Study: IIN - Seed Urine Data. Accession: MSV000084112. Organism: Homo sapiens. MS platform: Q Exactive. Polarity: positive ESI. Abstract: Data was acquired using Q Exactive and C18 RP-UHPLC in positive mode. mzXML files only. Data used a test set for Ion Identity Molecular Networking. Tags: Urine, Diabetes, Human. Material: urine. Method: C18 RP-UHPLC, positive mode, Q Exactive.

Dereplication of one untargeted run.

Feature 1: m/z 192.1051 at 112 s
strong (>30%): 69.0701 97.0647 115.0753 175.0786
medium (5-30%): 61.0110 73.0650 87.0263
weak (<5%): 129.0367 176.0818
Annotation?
The ion is C8H18NO2S+. (p = 1.00).
Annotated peaks: 61.0110 C2H5S+ | 69.0701 C5H9+ | 73.0650 C4H9O+ | 87.0263 C4H7S+ | 97.0647 C6H9O+ | 115.0753 C6H11O2+ | 175.0786 C8H15O2S+

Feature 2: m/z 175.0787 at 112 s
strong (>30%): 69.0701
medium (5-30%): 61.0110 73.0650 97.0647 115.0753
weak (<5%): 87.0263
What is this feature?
The ion is C8H15O2S+. (p = 0.94).
Annotated peaks: 61.0110 C2H5S+ | 69.0701 C5H9+ | 73.0650 C4H9O+ | 87.0263 C4H7S+ | 97.0647 C6H9O+ | 115.0753 C6H11O2+

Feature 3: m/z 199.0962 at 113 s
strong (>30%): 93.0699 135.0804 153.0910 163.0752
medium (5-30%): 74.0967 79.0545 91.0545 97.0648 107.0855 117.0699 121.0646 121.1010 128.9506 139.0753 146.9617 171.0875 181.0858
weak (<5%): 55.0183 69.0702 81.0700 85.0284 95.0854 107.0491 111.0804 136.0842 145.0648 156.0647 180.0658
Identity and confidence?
The ion is C10H15O4+. (p = 1.00).
Annotated peaks: 55.0183 C3H3O+ | 69.0702 C5H9+ | 79.0545 C6H7+ | 91.0545 C7H7+ | 93.0699 C7H9+ | 97.0648 C6H9O+ | 107.0855 C8H11+ | 111.0804 C7H11O+ | 117.0699 C9H9+ | 121.0646 C8H9O+ | 121.1010 C9H13+ | 135.0804 C9H11O+ | 139.0753 C8H11O2+ | 145.0648 C10H9O+ | 153.0910 C9H13O2+ | 163.0752 C10H11O2+ | 181.0858 C10H13O3+

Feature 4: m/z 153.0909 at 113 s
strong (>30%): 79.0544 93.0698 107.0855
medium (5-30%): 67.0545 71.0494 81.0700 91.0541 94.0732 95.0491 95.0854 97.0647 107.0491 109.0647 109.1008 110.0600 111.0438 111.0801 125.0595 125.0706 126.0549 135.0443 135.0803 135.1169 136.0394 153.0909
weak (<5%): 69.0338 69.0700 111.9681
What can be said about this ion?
The ion is C9H13O2+. (p = 1.00) Co-elutes with 3, which gives this ion as a fragment: possibly formed in the source.
Annotated peaks: 67.0545 C5H7+ | 69.0338 C4H5O+ | 69.0700 C5H9+ | 71.0494 C4H7O+ | 79.0544 C6H7+ | 81.0700 C6H9+ | 91.0541 C7H7+ | 93.0698 C7H9+ | 95.0491 C6H7O+ | 95.0854 C7H11+ | 97.0647 C6H9O+ | 107.0491 C7H7O+ | 107.0855 C8H11+ | 109.0647 C7H9O+ | 109.1008 C8H13+ | 111.0438 C6H7O2+ | 111.0801 C7H11O+ | 125.0595 C7H9O2+ | 135.0803 C9H11O+ | 153.0909 C9H13O2+ precursor

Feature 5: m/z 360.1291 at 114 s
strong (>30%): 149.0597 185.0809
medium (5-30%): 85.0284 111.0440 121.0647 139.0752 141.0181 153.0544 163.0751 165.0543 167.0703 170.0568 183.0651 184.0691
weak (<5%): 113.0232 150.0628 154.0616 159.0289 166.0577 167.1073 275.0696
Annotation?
C15H22NO9+; most likely C15H18O9 as [M+NH4]+. No structure assigned. (p = 0.91).
Structure candidates for C15H18O9 [M+NH4]+, most likely first: O=C(CCc1cccc(O)c1)OC1OC(C(=O)O)C(O)C(O)C1O, p=10% | other, p=90%
Annotated peaks: 85.0284 C4H5O2+ | 111.0440 C6H7O2+ | 113.0232 C5H5O3+ | 121.0647 C8H9O+ | 139.0752 C8H11O2+ | 141.0181 C6H5O4+ | 149.0597 C9H9O2+ | 153.0544 C8H9O3+ | 163.0751 C10H11O2+ | 165.0543 C9H9O3+ | 167.0703 C9H11O3+ | 170.0568 C8H10O4+• | 183.0651 C9H11O4+ | 185.0809 C9H13O4+

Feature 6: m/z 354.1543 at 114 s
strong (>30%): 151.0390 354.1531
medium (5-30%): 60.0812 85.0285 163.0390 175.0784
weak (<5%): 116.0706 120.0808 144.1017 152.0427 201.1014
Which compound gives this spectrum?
The ion is C17H24NO7+. (p = 0.98).
Annotated peaks: 60.0812 C3H10N+ | 85.0285 C4H5O2+ | 144.1017 C7H14NO2+ | 151.0390 C8H7O3+ | 163.0390 C9H7O3+ | 354.1531 C17H24NO7+ precursor

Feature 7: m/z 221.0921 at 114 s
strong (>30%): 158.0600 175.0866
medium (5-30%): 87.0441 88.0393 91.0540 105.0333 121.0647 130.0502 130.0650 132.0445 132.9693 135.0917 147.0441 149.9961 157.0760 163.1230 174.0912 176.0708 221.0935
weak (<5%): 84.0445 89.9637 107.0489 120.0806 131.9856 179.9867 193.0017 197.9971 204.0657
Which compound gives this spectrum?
The ion is C11H13N2O3+. (p = 1.00).
Annotated peaks: 87.0441 C4H7O2+ | 88.0393 C3H6NO2+ | 91.0540 C7H7+ | 105.0333 C7H5O+ | 107.0489 C7H7O+ | 120.0806 C8H10N+ | 121.0647 C8H9O+ | 130.0502 C5H8NO3+ | 130.0650 C9H8N+ | 132.0445 C8H6NO+ | 135.0917 C8H11N2+ | 147.0441 C9H7O2+ | 157.0760 C10H9N2+ | 158.0600 C10H8NO+ | 175.0866 C10H11N2O+ | 176.0708 C10H10NO2+ | 221.0935 C11H13N2O3+ precursor

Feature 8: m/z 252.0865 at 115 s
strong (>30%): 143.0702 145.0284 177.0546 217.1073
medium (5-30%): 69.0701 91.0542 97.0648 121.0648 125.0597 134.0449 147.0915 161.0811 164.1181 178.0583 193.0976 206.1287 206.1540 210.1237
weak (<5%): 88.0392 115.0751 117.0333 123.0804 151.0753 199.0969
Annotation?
The ion is C12H14NO5+. (p = 0.99).
Annotated peaks: 69.0701 C5H9+ | 88.0392 C3H6NO2+ | 91.0542 C7H7+ | 97.0648 C6H9O+ | 117.0333 C8H5O+ | 121.0648 C8H9O+ | 125.0597 C7H9O2+ | 134.0449 C4H8NO4+ | 143.0702 C7H11O3+ | 145.0284 C9H5O2+ | 151.0753 C9H11O2+ | 177.0546 C10H9O3+

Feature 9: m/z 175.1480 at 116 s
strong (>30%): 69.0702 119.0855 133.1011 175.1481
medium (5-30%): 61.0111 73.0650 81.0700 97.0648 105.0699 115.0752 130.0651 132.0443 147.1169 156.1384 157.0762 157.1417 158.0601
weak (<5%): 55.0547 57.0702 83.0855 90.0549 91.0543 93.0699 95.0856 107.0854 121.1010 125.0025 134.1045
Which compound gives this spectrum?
The ion is C13H19+. (p = 0.98).
Annotated peaks: 55.0547 C4H7+ | 69.0702 C5H9+ | 81.0700 C6H9+ | 83.0855 C6H11+ | 91.0543 C7H7+ | 93.0699 C7H9+ | 95.0856 C7H11+ | 105.0699 C8H9+ | 107.0854 C8H11+ | 119.0855 C9H11+ | 121.1010 C9H13+ | 133.1011 C10H13+ | 147.1169 C11H15+ | 175.1481 C13H19+ precursor

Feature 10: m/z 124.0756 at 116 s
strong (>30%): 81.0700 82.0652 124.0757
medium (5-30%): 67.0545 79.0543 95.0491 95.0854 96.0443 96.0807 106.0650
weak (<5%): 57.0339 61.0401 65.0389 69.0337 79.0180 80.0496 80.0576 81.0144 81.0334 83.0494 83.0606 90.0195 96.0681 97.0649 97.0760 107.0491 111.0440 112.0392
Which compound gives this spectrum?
The ion is C7H10NO+. (p = 0.98).
Annotated peaks: 57.0339 C3H5O+ | 65.0389 C5H5+ | 67.0545 C5H7+ | 69.0337 C4H5O+ | 79.0180 C5H3O+ | 79.0543 C6H7+ | 80.0496 C5H6N+ | 81.0334 C5H5O+ | 81.0700 C6H9+ | 82.0652 C5H8N+ | 83.0494 C5H7O+ | 95.0491 C6H7O+ | 96.0443 C5H6NO+ | 96.0807 C6H10N+ | 97.0649 C6H9O+ | 106.0650 C7H8N+ | 107.0491 C7H7O+ | 124.0757 C7H10NO+ precursor

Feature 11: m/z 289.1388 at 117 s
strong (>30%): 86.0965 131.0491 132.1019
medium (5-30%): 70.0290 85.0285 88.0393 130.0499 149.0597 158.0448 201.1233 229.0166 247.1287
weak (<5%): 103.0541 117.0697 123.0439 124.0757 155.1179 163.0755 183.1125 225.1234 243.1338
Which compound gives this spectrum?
C12H21N2O6+; most likely C12H20N2O6 as [M+H]+. No structure assigned. (p = 0.96).
Annotated peaks: 70.0290 C3H4NO+ | 85.0285 C4H5O2+ | 86.0965 C5H12N+ | 88.0393 C3H6NO2+ | 130.0499 C5H8NO3+ | 131.0491 C9H7O+ | 132.1019 C6H14NO2+ | 149.0597 C9H9O2+ | 155.1179 C8H15N2O+ | 158.0448 C6H8NO4+ | 201.1233 C9H17N2O3+ | 225.1234 C11H17N2O3+ | 247.1287 C10H19N2O5+

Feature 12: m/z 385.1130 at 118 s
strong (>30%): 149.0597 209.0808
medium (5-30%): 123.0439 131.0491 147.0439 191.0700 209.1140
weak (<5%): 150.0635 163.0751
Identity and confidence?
The ion is C17H21O10+. (p = 0.99).
Annotated peaks: 123.0439 C7H7O2+ | 131.0491 C9H7O+ | 147.0439 C9H7O2+ | 149.0597 C9H9O2+ | 191.0700 C11H11O3+ | 209.0808 C11H13O4+

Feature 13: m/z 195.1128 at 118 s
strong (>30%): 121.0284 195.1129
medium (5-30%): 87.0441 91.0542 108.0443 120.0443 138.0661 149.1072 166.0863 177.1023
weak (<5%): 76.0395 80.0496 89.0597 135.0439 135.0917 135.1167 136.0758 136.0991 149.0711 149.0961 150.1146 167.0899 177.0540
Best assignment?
The ion is C10H15N2O2+. (p = 0.99).
Annotated peaks: 76.0395 C2H6NO2+ | 87.0441 C4H7O2+ | 91.0542 C7H7+ | 108.0443 C6H6NO+ | 120.0443 C7H6NO+ | 121.0284 C7H5O2+ | 135.0439 C8H7O2+ | 136.0758 C8H10NO+ | 149.1072 C9H13N2+ | 166.0863 C9H12NO2+ | 177.1023 C10H13N2O+ | 195.1129 C10H15N2O2+ precursor

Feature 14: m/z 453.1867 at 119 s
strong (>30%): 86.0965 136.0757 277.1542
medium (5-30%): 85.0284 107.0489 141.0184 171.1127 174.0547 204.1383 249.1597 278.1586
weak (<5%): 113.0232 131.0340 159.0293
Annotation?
C21H29N2O9+; most likely C21H28N2O9 as [M+H]+. No structure assigned. (p = 0.99).
Structure candidates for C21H28N2O9 [M+H]+, most likely first: CC(C)CC1NC(=O)C(Cc2ccc(OC3OC(C(=O)O)C(O)C(O)C3O)cc2)NC1=O (in silico), p=16% | CCC(C)C1NC(=O)C(Cc2ccc(OC3OC(C(=O)O)C(O)C(O)C3O)cc2)NC1=O (in silico), p=5% | other, p=79%
Annotated peaks: 85.0284 C4H5O2+ | 86.0965 C5H12N+ | 107.0489 C7H7O+ | 113.0232 C5H5O3+ | 131.0340 C5H7O4+ | 136.0757 C8H10NO+ | 141.0184 C6H5O4+ | 171.1127 C8H15N2O2+ | 174.0547 C10H8NO2+ | 204.1383 C13H18NO+ | 249.1597 C14H21N2O2+ | 277.1542 C15H21N2O3+

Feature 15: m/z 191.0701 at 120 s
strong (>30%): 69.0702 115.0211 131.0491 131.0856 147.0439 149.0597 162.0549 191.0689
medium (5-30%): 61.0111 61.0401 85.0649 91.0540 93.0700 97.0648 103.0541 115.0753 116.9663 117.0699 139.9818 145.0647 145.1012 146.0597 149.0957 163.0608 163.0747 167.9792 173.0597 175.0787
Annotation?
The ion is C11H11O3+. (p = 1.00).
Annotated peaks: 91.0540 C7H7+ | 93.0700 C7H9+ | 103.0541 C8H7+ | 117.0699 C9H9+ | 131.0491 C9H7O+ | 145.0647 C10H9O+ | 147.0439 C9H7O2+ | 149.0597 C9H9O2+ | 163.0747 C10H11O2+ | 173.0597 C11H9O2+ | 191.0689 C11H11O3+ precursor

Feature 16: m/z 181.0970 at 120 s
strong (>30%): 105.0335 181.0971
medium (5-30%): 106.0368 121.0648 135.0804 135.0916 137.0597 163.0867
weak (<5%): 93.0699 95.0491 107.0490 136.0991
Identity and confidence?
The ion is C9H13N2O2+. (p = 0.99).
Annotated peaks: 95.0491 C6H7O+ | 105.0335 C7H5O+ | 107.0490 C7H7O+ | 121.0648 C8H9O+ | 135.0916 C8H11N2+ | 137.0597 C8H9O2+ | 163.0867 C9H11N2O+ | 181.0971 C9H13N2O2+ precursor

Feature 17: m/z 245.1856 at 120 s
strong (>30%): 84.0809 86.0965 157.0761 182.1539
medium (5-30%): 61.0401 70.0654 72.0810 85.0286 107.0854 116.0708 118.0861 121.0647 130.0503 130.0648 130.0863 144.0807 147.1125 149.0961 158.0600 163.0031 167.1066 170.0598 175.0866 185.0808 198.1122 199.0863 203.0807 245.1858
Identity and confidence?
C12H25N2O3+; most likely C12H24N2O3 as [M+H]+. No structure assigned. (p = 0.92).
Annotated peaks: 70.0654 C4H8N+ | 72.0810 C4H10N+ | 84.0809 C5H10N+ | 85.0286 C4H5O2+ | 86.0965 C5H12N+ | 107.0854 C8H11+ | 116.0708 C5H10NO2+ | 118.0861 C5H12NO2+ | 121.0647 C8H9O+ | 130.0503 C5H8NO3+ | 130.0648 C9H8N+ | 130.0863 C6H12NO2+ | 147.1125 C6H15N2O2+ | 149.0961 C10H13O+ | 167.1066 C10H15O2+ | 182.1539 C11H20NO+ | 245.1858 C12H25N2O3+ precursor

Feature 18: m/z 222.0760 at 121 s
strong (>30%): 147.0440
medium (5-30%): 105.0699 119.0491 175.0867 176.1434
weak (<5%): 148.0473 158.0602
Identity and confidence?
The ion is C11H12NO4+. (p = 0.94).
Annotated peaks: 105.0699 C8H9+ | 119.0491 C8H7O+ | 147.0440 C9H7O2+

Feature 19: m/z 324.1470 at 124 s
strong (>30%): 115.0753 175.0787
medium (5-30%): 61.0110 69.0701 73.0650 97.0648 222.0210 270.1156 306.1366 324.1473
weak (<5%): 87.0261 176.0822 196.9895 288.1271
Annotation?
Best formula C13H25NO6S as [M+H]+; not identified further.
Annotated peaks: 61.0110 C2H5S+ | 69.0701 C5H9+ | 73.0650 C4H9O+ | 97.0648 C6H9O+ | 115.0753 C6H11O2+ | 175.0787 C8H15O2S+ | 270.1156 C13H20NO3S+ | 306.1366 C13H24NO5S+ | 324.1473 C13H26NO6S+ precursor

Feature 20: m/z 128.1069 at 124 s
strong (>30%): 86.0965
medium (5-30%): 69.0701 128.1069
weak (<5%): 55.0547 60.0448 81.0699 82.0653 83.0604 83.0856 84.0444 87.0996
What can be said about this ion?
The ion is C7H14NO+. (p = 1.00).
Structure candidates, most likely first: 3-Amino-5-methylhexanoic acid, CC(C)CC(N)CC(=O)O as [M+H-H2O]+, p=24% | 4-butylazetidin-2-one, CCCCC1CC(=O)N1 as [M+H]+, p=5% | 3-Amino-4-methylhexanoic acid, CCC(C)C(N)CC(=O)O as [M+H-H2O]+, p=4% | 4-(2-methylpropyl)azetidin-2-one, CC(C)CC1CC(=O)N1 as [M+H]+, p=3% | other, p=64%
Annotated peaks: 55.0547 C4H7+ | 69.0701 C5H9+ | 81.0699 C6H9+ | 83.0856 C6H11+ | 84.0444 C4H6NO+ | 86.0965 C5H12N+ | 128.1069 C7H14NO+ precursor

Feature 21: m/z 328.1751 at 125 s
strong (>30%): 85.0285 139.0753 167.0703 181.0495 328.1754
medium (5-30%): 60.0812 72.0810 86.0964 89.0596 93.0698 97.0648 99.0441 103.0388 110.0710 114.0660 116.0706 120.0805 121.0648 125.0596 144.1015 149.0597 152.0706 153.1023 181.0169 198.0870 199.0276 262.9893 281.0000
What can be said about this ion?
C16H26NO6+; most likely C16H25NO6 as [M+H]+. No structure assigned. (p = 0.94).
Annotated peaks: 60.0812 C3H10N+ | 72.0810 C4H10N+ | 85.0285 C4H5O2+ | 86.0964 C5H12N+ | 89.0596 C4H9O2+ | 93.0698 C7H9+ | 97.0648 C6H9O+ | 99.0441 C5H7O2+ | 103.0388 C4H7O3+ | 116.0706 C5H10NO2+ | 120.0805 C8H10N+ | 121.0648 C8H9O+ | 125.0596 C7H9O2+ | 139.0753 C8H11O2+ | 144.1015 C7H14NO2+ | 149.0597 C9H9O2+ | 152.0706 C8H10NO2+ | 167.0703 C9H11O3+ | 181.0495 C9H9O4+ | 328.1754 C16H26NO6+ precursor

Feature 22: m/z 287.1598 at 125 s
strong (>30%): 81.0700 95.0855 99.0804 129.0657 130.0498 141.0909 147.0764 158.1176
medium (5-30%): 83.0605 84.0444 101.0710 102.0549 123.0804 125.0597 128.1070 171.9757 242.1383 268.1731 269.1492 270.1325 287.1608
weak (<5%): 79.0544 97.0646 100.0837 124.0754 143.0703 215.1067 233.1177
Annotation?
C13H23N2O5+; most likely C13H22N2O5 as [M+H]+. No structure assigned. (p = 0.90).
Annotated peaks: 79.0544 C6H7+ | 81.0700 C6H9+ | 83.0605 C4H7N2+ | 84.0444 C4H6NO+ | 95.0855 C7H11+ | 99.0804 C6H11O+ | 101.0710 C4H9N2O+ | 102.0549 C4H8NO2+ | 123.0804 C8H11O+ | 125.0597 C7H9O2+ | 128.1070 C7H14NO+ | 129.0657 C5H9N2O2+ | 130.0498 C5H8NO3+ | 141.0909 C8H13O2+ | 147.0764 C5H11N2O3+ | 158.1176 C8H16NO2+ | 242.1383 C12H20NO4+ | 269.1492 C13H21N2O4+ | 270.1325 C13H20NO5+ | 287.1608 C13H23N2O5+ precursor
